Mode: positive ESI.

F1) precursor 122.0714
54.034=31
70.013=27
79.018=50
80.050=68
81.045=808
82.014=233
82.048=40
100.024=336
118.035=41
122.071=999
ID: Composition C6H8N3+; not identified further. Confidence 1.00. Observed at 0.2 min.
Peak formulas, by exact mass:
  m/z 80.050 C5H6N+ loss of CH2N2
  m/z 81.045 C4H5N2+ loss of C2H3N
  m/z 122.071 C6H8N3+ precursor

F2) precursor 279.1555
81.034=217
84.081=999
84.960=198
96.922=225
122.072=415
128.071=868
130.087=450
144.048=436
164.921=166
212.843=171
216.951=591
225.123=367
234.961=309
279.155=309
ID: C11H23N2O6+; most likely C11H22N2O6 as [M+H]+. No structure assigned. Confidence 0.96. Observed at 0.2 min.
Ranked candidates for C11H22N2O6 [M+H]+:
  44% NC(CCCCNCC(=O)C(O)C(O)CO)C(=O)O
  7% NC(CCCCNCC1(O)OCC(O)C1O)C(=O)O
  49% not listed
Peak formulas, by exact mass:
  m/z 81.034 C5H5O+ loss of C6H18N2O5
  m/z 84.081 C5H10N+ loss of C6H13NO6
  m/z 128.071 C6H10NO2+ loss of C5H13NO4
  m/z 130.087 C6H12NO2+ loss of C5H11NO4
  m/z 225.123 C11H17N2O3+ loss of 3 H2O
  m/z 279.155 C11H23N2O6+ precursor

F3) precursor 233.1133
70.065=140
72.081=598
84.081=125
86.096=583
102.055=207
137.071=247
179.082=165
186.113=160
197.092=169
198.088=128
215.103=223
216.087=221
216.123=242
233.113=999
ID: C9H17N2O5+; most likely C9H16N2O5 as [M+H]+. No structure assigned. Confidence 0.96. Observed at 0.3 min.
Peak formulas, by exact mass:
  m/z 70.065 C4H8N+ loss of C5H9NO5
  m/z 72.081 C4H10N+ loss of C5H7NO5
  m/z 84.081 C5H10N+ loss of C4H7NO5
  m/z 86.096 C5H12N+ loss of C4H5NO5
  m/z 102.055 C4H8NO2+ loss of C5H9NO3
  m/z 137.071 C7H9N2O+ loss of C2H8O4
  m/z 179.082 C9H11N2O2+ loss of 3 H2O
  m/z 197.092 C9H13N2O3+ loss of 2 H2O
  m/z 215.103 C9H15N2O4+ loss of H2O
  m/z 216.087 C9H14NO5+ loss of NH3
  m/z 233.113 C9H17N2O5+ precursor

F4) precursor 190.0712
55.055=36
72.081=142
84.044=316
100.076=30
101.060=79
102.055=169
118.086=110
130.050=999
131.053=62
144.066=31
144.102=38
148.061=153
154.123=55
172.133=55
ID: C7H11NO5, seen as [M+H]+. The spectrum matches N-acetyl-dl-glutamic acid, CC(O)=NC(CCC(=O)O)C(=O)O (MSI level 2). Observed at 0.4 min.
Peak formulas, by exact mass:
  m/z 72.081 C4H10N+ loss of C3H2O5
  m/z 84.044 C4H6NO+ loss of C3H6O4
  m/z 101.060 C5H9O2+ loss of C2H3NO3
  m/z 102.055 C4H8NO2+ loss of C3H4O3
  m/z 118.086 C5H12NO2+ loss of C2O3
  m/z 130.050 C5H8NO3+ from *CC(N=C(C)O)C(=O)O
  m/z 144.066 C6H10NO3+ loss of CH2O2
  m/z 148.061 C5H10NO4+ loss of C2H2O

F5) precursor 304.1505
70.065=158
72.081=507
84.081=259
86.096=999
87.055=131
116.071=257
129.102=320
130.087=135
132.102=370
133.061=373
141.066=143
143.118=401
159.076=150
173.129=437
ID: C12H22N3O6+; most likely C12H21N3O6 as [M+H]+. No structure assigned. Confidence 0.93. Observed at 0.4 min.
Peak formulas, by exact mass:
  m/z 70.065 C4H8N+
  m/z 72.081 C4H10N+
  m/z 84.081 C5H10N+
  m/z 86.096 C5H12N+
  m/z 87.055 C3H7N2O+
  m/z 116.071 C5H10NO2+ loss of C7H12N2O4
  m/z 129.102 C6H13N2O+ loss of C6H9NO5
  m/z 130.087 C6H12NO2+ loss of C6H10N2O4
  m/z 132.102 C6H14NO2+ loss of C6H8N2O4
  m/z 133.061 C4H9N2O3+ loss of C8H13NO3
  m/z 141.066 C6H9N2O2+ loss of C6H13NO4
  m/z 143.118 C7H15N2O+ loss of C5H7NO5
  m/z 159.076 C6H11N2O3+ loss of C6H11NO3
  m/z 173.129 C8H17N2O2+ loss of C4H5NO4

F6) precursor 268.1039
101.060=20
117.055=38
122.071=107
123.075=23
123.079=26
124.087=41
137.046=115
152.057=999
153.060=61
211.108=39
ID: C10H14N5O4+; most likely C10H13N5O4 as [M+H]+. No structure assigned. Confidence 0.91. Observed at 0.4 min.
Ranked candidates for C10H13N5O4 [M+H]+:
  14% 2'-Deoxyguanosine, N=c1nc(O)c2ncn(C3CC(O)C(CO)O3)c2[nH]1
  86% not listed
Peak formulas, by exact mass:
  m/z 122.071 C6H8N3+ loss of C4H6N2O4
  m/z 124.087 C6H10N3+ loss of C4H4N2O4
  m/z 137.046 C5H5N4O+ loss of C5H9NO3
  m/z 152.057 C5H6N5O+ loss of C5H8O3

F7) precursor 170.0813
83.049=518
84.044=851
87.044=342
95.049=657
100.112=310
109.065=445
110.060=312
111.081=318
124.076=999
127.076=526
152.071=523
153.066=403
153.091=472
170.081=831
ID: No annotation. Observed at 0.4 min.

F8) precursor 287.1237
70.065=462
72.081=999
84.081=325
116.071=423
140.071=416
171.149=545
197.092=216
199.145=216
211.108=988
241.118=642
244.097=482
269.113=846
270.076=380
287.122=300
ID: C12H19N2O6+; most likely C12H18N2O6 as [M+H]+. No structure assigned. Confidence 0.79. Observed at 0.4 min.
Peak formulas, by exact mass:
  m/z 70.065 C4H8N+
  m/z 72.081 C4H10N+
  m/z 84.081 C5H10N+
  m/z 116.071 C5H10NO2+ loss of C7H9NO4
  m/z 140.071 C7H10NO2+ loss of C5H9NO4
  m/z 171.149 C9H19N2O+ loss of C3O5
  m/z 197.092 C9H13N2O3+ loss of C3H6O3
  m/z 199.145 C10H19N2O2+ loss of C2O4
  m/z 211.108 C10H15N2O3+ loss of C2H4O3
  m/z 241.118 C11H17N2O4+ loss of CH2O2
  m/z 269.113 C12H17N2O5+ loss of H2O
  m/z 287.122 C12H19N2O6+ precursor

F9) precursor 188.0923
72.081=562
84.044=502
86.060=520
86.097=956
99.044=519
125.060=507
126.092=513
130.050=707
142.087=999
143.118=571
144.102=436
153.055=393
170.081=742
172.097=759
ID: C8H14NO4+; most likely C8H13NO4 as [M+H]+. No structure assigned. Confidence 0.88. Observed at 0.5 min.
Peak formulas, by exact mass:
  m/z 72.081 C4H10N+ loss of C4H4O4
  m/z 84.044 C4H6NO+ loss of C4H8O3
  m/z 86.060 C4H8NO+ loss of C4H6O3
  m/z 86.097 C5H12N+ loss of C3H2O4
  m/z 99.044 C5H7O2+ loss of C3H7NO2
  m/z 125.060 C7H9O2+ loss of CH5NO2
  m/z 126.092 C7H12NO+ loss of CH2O3
  m/z 130.050 C5H8NO3+ loss of C3H6O
  m/z 142.087 C7H12NO2+ loss of CH2O2
  m/z 144.102 C7H14NO2+ loss of CO2
  m/z 153.055 C8H9O3+ loss of H2O + NH3
  m/z 170.081 C8H12NO3+ loss of H2O

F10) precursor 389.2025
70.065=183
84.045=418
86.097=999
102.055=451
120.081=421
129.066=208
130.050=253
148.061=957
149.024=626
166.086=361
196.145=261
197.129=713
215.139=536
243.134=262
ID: C16H29N4O7+; most likely C16H28N4O7 as [M+H]+. No structure assigned. Class: Polypeptides. Confidence 0.97. Observed at 0.5 min.
Peak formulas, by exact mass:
  m/z 70.065 C4H8N+
  m/z 84.045 C4H6NO+
  m/z 86.097 C5H12N+
  m/z 102.055 C4H8NO2+
  m/z 120.081 C8H10N+
  m/z 129.066 C5H9N2O2+
  m/z 130.050 C5H8NO3+
  m/z 148.061 C5H10NO4+
  m/z 149.024 C8H5O3+
  m/z 166.086 C9H12NO2+
  m/z 196.145 C10H18N3O+ loss of C6H11NO6
  m/z 197.129 C10H17N2O2+ loss of C6H12N2O5
  m/z 215.139 C10H19N2O3+ loss of C6H10N2O4
  m/z 243.134 C11H19N2O4+ loss of C5H10N2O3

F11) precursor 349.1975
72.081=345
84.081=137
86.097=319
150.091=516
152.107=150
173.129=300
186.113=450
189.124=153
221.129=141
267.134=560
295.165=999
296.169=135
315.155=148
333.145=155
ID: C15H29N2O7+; most likely C15H28N2O7 as [M+H]+. No structure assigned. Confidence 0.89. Observed at 0.6 min.
Peak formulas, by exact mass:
  m/z 72.081 C4H10N+
  m/z 84.081 C5H10N+
  m/z 86.097 C5H12N+
  m/z 150.091 C9H12NO+ loss of C6H17NO6
  m/z 152.107 C9H14NO+ loss of C6H15NO6
  m/z 173.129 C8H17N2O2+ loss of C7H12O5
  m/z 186.113 C9H16NO3+ loss of C6H13NO4
  m/z 189.124 C8H17N2O3+ loss of C7H12O4
  m/z 221.129 C12H17N2O2+ loss of C3H12O5
  m/z 267.134 C13H19N2O4+ loss of C2H10O3
  m/z 295.165 C15H23N2O4+ loss of 3 H2O
  m/z 315.155 C14H23N2O6+ loss of CH6O

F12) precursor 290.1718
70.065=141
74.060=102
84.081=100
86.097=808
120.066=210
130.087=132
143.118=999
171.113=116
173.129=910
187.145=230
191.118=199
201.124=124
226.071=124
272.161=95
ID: C12H24N3O5+; most likely C12H23N3O5 as [M+H]+. No structure assigned. Confidence 0.97. Observed at 0.6 min.
Peak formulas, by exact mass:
  m/z 70.065 C4H8N+
  m/z 74.060 C3H8NO+
  m/z 84.081 C5H10N+
  m/z 86.097 C5H12N+
  m/z 120.066 C4H10NO3+ loss of C8H14N2O2
  m/z 130.087 C6H12NO2+ loss of C6H12N2O3
  m/z 143.118 C7H15N2O+ loss of C5H9NO4
  m/z 171.113 C8H15N2O2+ loss of C4H9NO3
  m/z 173.129 C8H17N2O2+ loss of C4H7NO3
  m/z 187.145 C9H19N2O2+ loss of C3H5NO3
  m/z 191.118 C11H15N2O+ loss of CH9NO4
  m/z 201.124 C9H17N2O3+ loss of C3H7NO2
  m/z 272.161 C12H22N3O4+ loss of H2O

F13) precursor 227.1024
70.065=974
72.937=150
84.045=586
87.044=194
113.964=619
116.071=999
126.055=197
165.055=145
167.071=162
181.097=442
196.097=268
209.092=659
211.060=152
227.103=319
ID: C10H15N2O4+; most likely C10H14N2O4 as [M+H]+. No structure assigned. Class: Carboxylic acids and derivatives. Confidence 0.93. Observed at 0.6 min.
Peak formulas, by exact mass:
  m/z 70.065 C4H8N+ loss of C6H7NO4
  m/z 84.045 C4H6NO+ loss of C6H9NO3
  m/z 87.044 C4H7O2+ loss of C6H8N2O2
  m/z 116.071 C5H10NO2+ loss of C5H5NO2
  m/z 126.055 C6H8NO2+ loss of C4H7NO2
  m/z 165.055 C9H9O3+ loss of CH6N2O
  m/z 167.071 C9H11O3+ loss of CH4N2O
  m/z 181.097 C9H13N2O2+ loss of CH2O2
  m/z 209.092 C10H13N2O3+ loss of H2O
  m/z 227.103 C10H15N2O4+ precursor

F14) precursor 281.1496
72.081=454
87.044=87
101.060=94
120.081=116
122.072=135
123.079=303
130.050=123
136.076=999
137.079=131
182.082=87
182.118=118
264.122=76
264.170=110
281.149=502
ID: C14H21N2O4+; most likely C14H20N2O4 as [M+H]+. No structure assigned. Class: Carboxylic acids and derivatives. Confidence 0.93. Observed at 0.6 min.
Peak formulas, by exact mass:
  m/z 72.081 C4H10N+
  m/z 87.044 C4H7O2+ loss of C10H14N2O2
  m/z 101.060 C5H9O2+ loss of C9H12N2O2
  m/z 120.081 C8H10N+ loss of C6H11NO4
  m/z 130.050 C5H8NO3+ loss of C9H13NO
  m/z 136.076 C8H10NO+ loss of C6H11NO3
  m/z 182.082 C9H12NO3+ loss of C5H9NO
  m/z 182.118 C10H16NO2+ loss of C4H5NO2
  m/z 264.122 C14H18NO4+ loss of NH3
  m/z 281.149 C14H21N2O4+ precursor

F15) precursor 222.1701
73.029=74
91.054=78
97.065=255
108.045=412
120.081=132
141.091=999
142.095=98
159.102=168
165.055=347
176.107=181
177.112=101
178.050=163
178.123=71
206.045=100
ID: C10H24NO4+; most likely C10H20O4 as [M+NH4]+. No structure assigned. Confidence 0.94. Observed at 0.7 min.
Peak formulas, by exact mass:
  m/z 73.029 C3H5O2+ loss of C7H19NO2
  m/z 91.054 C7H7+ loss of C3H17NO4
  m/z 97.065 C6H9O+ loss of C4H15NO3
  m/z 141.091 C8H13O2+ loss of C2H11NO2
  m/z 159.102 C8H15O3+ loss of C2H9NO
  m/z 177.112 C8H17O4+ loss of C2H7N

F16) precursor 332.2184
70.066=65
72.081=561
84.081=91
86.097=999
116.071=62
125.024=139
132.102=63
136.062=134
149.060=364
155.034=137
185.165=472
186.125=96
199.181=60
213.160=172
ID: C15H30N3O5+; most likely C15H29N3O5 as [M+H]+. No structure assigned. Confidence 0.95. Observed at 0.8 min.
Peak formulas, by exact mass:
  m/z 70.066 C4H8N+
  m/z 72.081 C4H10N+
  m/z 84.081 C5H10N+
  m/z 86.097 C5H12N+
  m/z 116.071 C5H10NO2+
  m/z 125.024 C6H5O3+
  m/z 132.102 C6H14NO2+
  m/z 149.060 C9H9O2+ loss of C6H21N3O3
  m/z 155.034 C7H7O4+ loss of C8H23N3O
  m/z 185.165 C10H21N2O+ loss of C5H9NO4
  m/z 186.125 C8H16N3O2+ loss of C7H14O3
  m/z 199.181 C11H23N2O+ loss of C4H7NO4
  m/z 213.160 C11H21N2O2+ loss of C4H9NO3

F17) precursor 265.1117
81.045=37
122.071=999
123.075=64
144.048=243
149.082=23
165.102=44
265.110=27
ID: Composition C12H17N4OS+; not identified further. Confidence 1.00. Observed at 0.8 min.
Peak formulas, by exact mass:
  m/z 122.071 C6H8N3+ loss of C6H9NOS
  m/z 144.048 C6H10NOS+ loss of C6H7N3
  m/z 165.102 C9H13N2O+ loss of C3H4N2S
  m/z 265.110 C12H17N4OS+ precursor

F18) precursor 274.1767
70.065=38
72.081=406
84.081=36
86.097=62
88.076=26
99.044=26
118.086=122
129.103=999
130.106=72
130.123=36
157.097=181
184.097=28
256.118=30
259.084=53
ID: C12H24N3O4+; most likely C12H23N3O4 as [M+H]+. No structure assigned. Confidence 0.97. Observed at 0.8 min.
Ranked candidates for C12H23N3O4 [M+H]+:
  45% Gly-Val-Val, CC(C)C(NC(=O)C(NC(=O)CN)C(C)C)C(=O)O
  5% Val-Gly-Val, CC(C)C(N)C(=O)NCC(=O)NC(C(=O)O)C(C)C
  50% not listed
Peak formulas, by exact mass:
  m/z 72.081 C4H10N+
  m/z 86.097 C5H12N+ loss of C7H12N2O4
  m/z 118.086 C5H12NO2+ loss of C7H12N2O2
  m/z 129.103 C6H13N2O+ loss of C6H11NO3
  m/z 157.097 C7H13N2O2+ loss of C5H11NO2

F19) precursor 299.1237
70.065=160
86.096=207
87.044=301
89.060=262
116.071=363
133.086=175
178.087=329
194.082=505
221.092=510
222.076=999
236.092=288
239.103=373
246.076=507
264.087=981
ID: Ion formula probably C13H19N2O6+. Confidence 0.74. Observed at 0.9 min.
Ranked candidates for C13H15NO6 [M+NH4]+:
  16% O=C(O)CCc1cc(O)c2n(c1=O)C(C(=O)O)CCC2
  84% not listed
Peak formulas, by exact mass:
  m/z 70.065 C4H8N+
  m/z 86.096 C5H12N+
  m/z 87.044 C4H7O2+
  m/z 89.060 C4H9O2+
  m/z 116.071 C5H10NO2+ loss of C8H9NO4
  m/z 133.086 C6H13O3+ loss of C7H6N2O3
  m/z 178.087 C10H12NO2+ loss of C3H7NO4
  m/z 194.082 C10H12NO3+ loss of C3H7NO3
  m/z 221.092 C11H13N2O3+ loss of C2H6O3
  m/z 222.076 C11H12NO4+ loss of C2H7NO2
  m/z 236.092 C12H14NO4+ loss of CH5NO2
  m/z 239.103 C11H15N2O4+ loss of C2H4O2
  m/z 246.076 C13H12NO4+ loss of 2 H2O + NH3
  m/z 264.087 C13H14NO5+ loss of H2O + NH3

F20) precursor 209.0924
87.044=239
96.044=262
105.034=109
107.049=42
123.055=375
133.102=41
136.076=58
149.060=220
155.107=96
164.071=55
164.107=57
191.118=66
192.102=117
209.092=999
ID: Composition C10H13N2O3+; not identified further. Confidence 0.99. Observed at 1.0 min.
Peak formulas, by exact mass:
  m/z 87.044 C4H7O2+ loss of C6H6N2O
  m/z 96.044 C5H6NO+ loss of C5H7NO2
  m/z 105.034 C7H5O+ loss of C3H8N2O2
  m/z 107.049 C7H7O+ loss of C3H6N2O2
  m/z 123.055 C6H7N2O+ loss of C4H6O2
  m/z 136.076 C8H10NO+ loss of C2H3NO2
  m/z 149.060 C9H9O2+ loss of CH4N2O
  m/z 164.071 C9H10NO2+ loss of CH3NO
  m/z 209.092 C10H13N2O3+ precursor

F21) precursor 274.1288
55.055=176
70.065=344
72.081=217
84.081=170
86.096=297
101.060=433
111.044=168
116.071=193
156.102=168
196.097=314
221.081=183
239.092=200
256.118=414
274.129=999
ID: Ion formula probably C12H20NO6+. Confidence 0.86. Observed at 1.2 min.
Peak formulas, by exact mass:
  m/z 55.055 C4H7+
  m/z 70.065 C4H8N+
  m/z 72.081 C4H10N+
  m/z 84.081 C5H10N+ loss of C7H10O6
  m/z 86.096 C5H12N+ loss of C7H8O6
  m/z 101.060 C5H9O2+ loss of C7H11NO4
  m/z 111.044 C6H7O2+ loss of C6H13NO4
  m/z 116.071 C5H10NO2+ loss of C7H10O4
  m/z 156.102 C8H14NO2+ loss of C4H6O4
  m/z 196.097 C10H14NO3+ loss of C2H6O3
  m/z 221.081 C12H13O4+ loss of 2 H2O + NH3
  m/z 239.092 C12H15O5+ loss of H2O + NH3
  m/z 256.118 C12H18NO5+ loss of H2O
  m/z 274.129 C12H20NO6+ precursor

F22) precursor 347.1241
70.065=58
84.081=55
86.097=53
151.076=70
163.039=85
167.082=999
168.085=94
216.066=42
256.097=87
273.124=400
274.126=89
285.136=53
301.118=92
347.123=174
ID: C17H19N2O6+; most likely C17H18N2O6 as [M+H]+. No structure assigned. Confidence 0.93. Observed at 1.2 min.
Peak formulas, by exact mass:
  m/z 70.065 C4H8N+
  m/z 84.081 C5H10N+
  m/z 86.097 C5H12N+
  m/z 151.076 C9H11O2+ loss of C8H8N2O4
  m/z 163.039 C9H7O3+ loss of C8H12N2O3
  m/z 167.082 C8H11N2O2+ loss of C9H8O4
  m/z 216.066 C12H10NO3+ loss of C5H9NO3
  m/z 256.097 C15H14NO3+ loss of C2H5NO3
  m/z 273.124 C15H17N2O3+ loss of C2H2O3
  m/z 301.118 C16H17N2O4+ loss of CH2O2
  m/z 347.123 C17H19N2O6+ precursor

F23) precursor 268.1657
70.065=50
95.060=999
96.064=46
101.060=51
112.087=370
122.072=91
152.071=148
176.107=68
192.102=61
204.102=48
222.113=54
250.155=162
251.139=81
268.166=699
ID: C13H22N3O3+; most likely C13H21N3O3 as [M+H]+. No structure assigned. Class: Fatty Acyls. Confidence 0.87. Observed at 1.3 min.
Ranked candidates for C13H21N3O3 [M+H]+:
  16% O=C(O)CCCCCCC(=O)NCCc1cnc[nH]1 (in silico)
  84% not listed
Peak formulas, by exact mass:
  m/z 70.065 C4H8N+ loss of C9H14N2O3
  m/z 95.060 C5H7N2+ loss of C8H15NO3
  m/z 101.060 C5H9O2+ loss of C8H13N3O
  m/z 112.087 C5H10N3+ loss of C8H12O3
  m/z 122.072 C6H8N3+ loss of C7H14O3
  m/z 152.071 C8H10NO2+ loss of C5H12N2O
  m/z 176.107 C11H14NO+ loss of C2H8N2O2
  m/z 192.102 C11H14NO2+ loss of C2H8N2O
  m/z 204.102 C12H14NO2+ loss of CH8N2O
  m/z 222.113 C12H16NO3+ loss of CH6N2
  m/z 250.155 C13H20N3O2+ loss of H2O
  m/z 251.139 C13H19N2O3+ loss of NH3
  m/z 268.166 C13H22N3O3+ precursor

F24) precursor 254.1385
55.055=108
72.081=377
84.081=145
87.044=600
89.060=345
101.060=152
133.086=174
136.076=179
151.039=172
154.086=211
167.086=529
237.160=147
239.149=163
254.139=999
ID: Ion formula probably C13H20NO4+. Confidence 0.81. Observed at 1.6 min.
Peak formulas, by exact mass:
  m/z 55.055 C4H7+ loss of C9H13NO4
  m/z 72.081 C4H10N+ loss of C9H10O4
  m/z 84.081 C5H10N+ loss of C8H10O4
  m/z 87.044 C4H7O2+ loss of C9H13NO2
  m/z 89.060 C4H9O2+ loss of C9H11NO2
  m/z 101.060 C5H9O2+ loss of C8H11NO2
  m/z 133.086 C6H13O3+ loss of C7H7NO
  m/z 136.076 C8H10NO+ loss of C5H10O3
  m/z 151.039 C8H7O3+ loss of C5H13NO
  m/z 154.086 C8H12NO2+ loss of C5H8O2
  m/z 254.139 C13H20NO4+ precursor

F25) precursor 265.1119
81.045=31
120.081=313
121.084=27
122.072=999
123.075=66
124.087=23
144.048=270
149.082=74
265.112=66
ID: Composition C12H17N4OS+; not identified further. Class: Diazines. Confidence 1.00. Observed at 1.7 min.
Peak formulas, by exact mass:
  m/z 120.081 C8H10N+ loss of C4H7N3OS
  m/z 122.072 C6H8N3+ loss of C6H9NOS
  m/z 144.048 C6H10NOS+ loss of C6H7N3
  m/z 149.082 C7H9N4+ loss of C5H8OS
  m/z 265.112 C12H17N4OS+ precursor

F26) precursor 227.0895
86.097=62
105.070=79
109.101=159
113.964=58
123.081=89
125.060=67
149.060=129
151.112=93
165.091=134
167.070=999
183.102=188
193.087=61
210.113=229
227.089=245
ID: C9H16NaO5+; most likely C9H16O5 as [M+Na]+. No structure assigned. This ion alone may not settle the call. Confidence 0.91. Observed at 1.8 min.
Peak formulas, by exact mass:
  m/z 105.070 C8H9+ loss of CH7NaO5
  m/z 109.101 C8H13+ loss of CH3NaO5
  m/z 123.081 C8H11O+ loss of CH5NaO4
  m/z 125.060 C7H9O2+ loss of C2H7NaO3
  m/z 149.060 C9H9O2+ loss of H7NaO3
  m/z 167.070 C9H11O3+ loss of H5NaO2
  m/z 227.089 C9H16NaO5+ precursor

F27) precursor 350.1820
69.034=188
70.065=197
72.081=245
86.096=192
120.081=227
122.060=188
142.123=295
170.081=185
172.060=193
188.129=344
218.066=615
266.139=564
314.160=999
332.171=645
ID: C15H28NO8+; most likely C15H27NO8 as [M+H]+. No structure assigned. Confidence 0.98. Observed at 1.9 min.
Peak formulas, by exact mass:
  m/z 69.034 C4H5O+
  m/z 70.065 C4H8N+
  m/z 72.081 C4H10N+
  m/z 86.096 C5H12N+
  m/z 120.081 C8H10N+
  m/z 122.060 C7H8NO+
  m/z 142.123 C8H16NO+
  m/z 170.081 C8H12NO3+ loss of C7H16O5
  m/z 172.060 C7H10NO4+ loss of C8H18O4
  m/z 188.129 C9H18NO3+ loss of C6H10O5
  m/z 218.066 C8H12NO6+ loss of C7H16O2
  m/z 266.139 C14H20NO4+ loss of CH8O4
  m/z 314.160 C15H24NO6+ loss of 2 H2O
  m/z 332.171 C15H26NO7+ loss of H2O

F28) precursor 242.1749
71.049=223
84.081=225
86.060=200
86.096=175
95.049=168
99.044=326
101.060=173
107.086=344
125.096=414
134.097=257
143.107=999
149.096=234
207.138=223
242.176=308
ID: Composition C13H24NO3+; not identified further. Confidence 0.98. Observed at 1.9 min.
Peak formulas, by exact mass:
  m/z 71.049 C4H7O+ loss of C9H17NO2
  m/z 95.049 C6H7O+ loss of C7H17NO2
  m/z 99.044 C5H7O2+ loss of C8H17NO
  m/z 101.060 C5H9O2+ loss of C8H15NO
  m/z 107.086 C8H11+ loss of C5H13NO3
  m/z 125.096 C8H13O+ loss of C5H11NO2
  m/z 143.107 C8H15O2+ loss of C5H9NO
  m/z 149.096 C10H13O+ loss of C3H11NO2
  m/z 207.138 C13H19O2+ loss of H2O + NH3
  m/z 242.176 C13H24NO3+ precursor

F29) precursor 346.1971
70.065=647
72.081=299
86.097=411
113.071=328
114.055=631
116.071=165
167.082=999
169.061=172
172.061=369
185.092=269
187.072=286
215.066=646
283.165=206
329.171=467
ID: C15H28N3O6+; most likely C15H27N3O6 as [M+H]+. No structure assigned. Confidence 0.91. Observed at 1.9 min.
Peak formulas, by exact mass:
  m/z 70.065 C4H8N+
  m/z 72.081 C4H10N+
  m/z 86.097 C5H12N+
  m/z 113.071 C5H9N2O+
  m/z 114.055 C5H8NO2+
  m/z 116.071 C5H10NO2+
  m/z 167.082 C8H11N2O2+ loss of C7H17NO4
  m/z 169.061 C7H9N2O3+ loss of C8H19NO3
  m/z 172.061 C7H10NO4+ loss of C8H18N2O2
  m/z 185.092 C8H13N2O3+ loss of C7H15NO3
  m/z 187.072 C7H11N2O4+ loss of C8H17NO2
  m/z 215.066 C8H11N2O5+ loss of C7H17NO
  m/z 283.165 C14H23N2O4+ loss of CH5NO2
  m/z 329.171 C15H25N2O6+ loss of NH3

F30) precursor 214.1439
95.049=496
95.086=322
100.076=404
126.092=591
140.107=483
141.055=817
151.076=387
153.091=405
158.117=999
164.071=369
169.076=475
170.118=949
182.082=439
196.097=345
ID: Composition C11H20NO3+; not identified further. Confidence 0.93. Observed at 1.9 min.
Peak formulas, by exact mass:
  m/z 95.049 C6H7O+ loss of C5H13NO2
  m/z 95.086 C7H11+ loss of C4H9NO3
  m/z 141.055 C7H9O3+ loss of C4H11N
  m/z 151.076 C9H11O2+ loss of C2H9NO
  m/z 153.091 C9H13O2+ loss of C2H7NO
  m/z 158.117 C8H16NO2+ loss of C3H4O
  m/z 170.118 C9H16NO2+ loss of C2H4O

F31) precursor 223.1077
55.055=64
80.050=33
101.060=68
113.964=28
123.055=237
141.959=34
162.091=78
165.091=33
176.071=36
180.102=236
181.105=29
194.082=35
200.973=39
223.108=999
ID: Composition C11H15N2O3+; not identified further. Confidence 0.95. Observed at 2.0 min.
Peak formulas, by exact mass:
  m/z 55.055 C4H7+ loss of C7H8N2O3
  m/z 80.050 C5H6N+ loss of C6H9NO3
  m/z 101.060 C5H9O2+ loss of C6H6N2O
  m/z 123.055 C6H7N2O+ loss of C5H8O2
  m/z 162.091 C10H12NO+ loss of CH3NO2
  m/z 165.091 C10H13O2+ loss of CH2N2O
  m/z 176.071 C10H10NO2+ loss of CH5NO
  m/z 180.102 C10H14NO2+ loss of HNCO
  m/z 194.082 C10H12NO3+ loss of CH3N
  m/z 223.108 C11H15N2O3+ precursor

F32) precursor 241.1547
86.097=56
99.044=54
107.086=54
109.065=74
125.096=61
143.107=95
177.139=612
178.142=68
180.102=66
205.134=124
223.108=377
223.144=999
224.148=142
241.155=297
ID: Composition C12H21N2O3+; not identified further. Confidence 0.99. Observed at 2.0 min.
Peak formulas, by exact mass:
  m/z 86.097 C5H12N+ loss of C7H9NO3
  m/z 99.044 C5H7O2+ loss of C7H14N2O
  m/z 107.086 C8H11+ loss of C4H10N2O3
  m/z 109.065 C7H9O+ loss of C5H12N2O2
  m/z 125.096 C8H13O+ loss of C4H8N2O2
  m/z 143.107 C8H15O2+ loss of C4H6N2O
  m/z 177.139 C11H17N2+ loss of CH2O2 + H2O
  m/z 180.102 C10H14NO2+ loss of C2H7NO
  m/z 205.134 C12H17N2O+ loss of 2 H2O
  m/z 223.144 C12H19N2O2+ loss of H2O
  m/z 241.155 C12H21N2O3+ precursor

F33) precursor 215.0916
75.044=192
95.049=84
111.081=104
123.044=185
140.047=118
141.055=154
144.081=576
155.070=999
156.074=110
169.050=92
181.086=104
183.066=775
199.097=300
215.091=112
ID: C10H15O5+; most likely C10H14O5 as [M+H]+. No structure assigned. Confidence 0.94. Observed at 2.0 min.
Peak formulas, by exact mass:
  m/z 75.044 C3H7O2+ loss of C7H8O3
  m/z 95.049 C6H7O+ loss of C4H8O4
  m/z 111.081 C7H11O+ loss of C3H4O4
  m/z 123.044 C7H7O2+ loss of C3H8O3
  m/z 140.047 C7H8O3+•
  m/z 141.055 C7H9O3+ loss of C3H6O2
  m/z 155.070 C8H11O3+ loss of C2H4O2
  m/z 169.050 C8H9O4+ loss of C2H6O
  m/z 183.066 C9H11O4+ loss of CH4O
  m/z 215.091 C10H15O5+ precursor

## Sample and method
Species: Homo sapiens
Mass spectrometer: Q Exactive
Study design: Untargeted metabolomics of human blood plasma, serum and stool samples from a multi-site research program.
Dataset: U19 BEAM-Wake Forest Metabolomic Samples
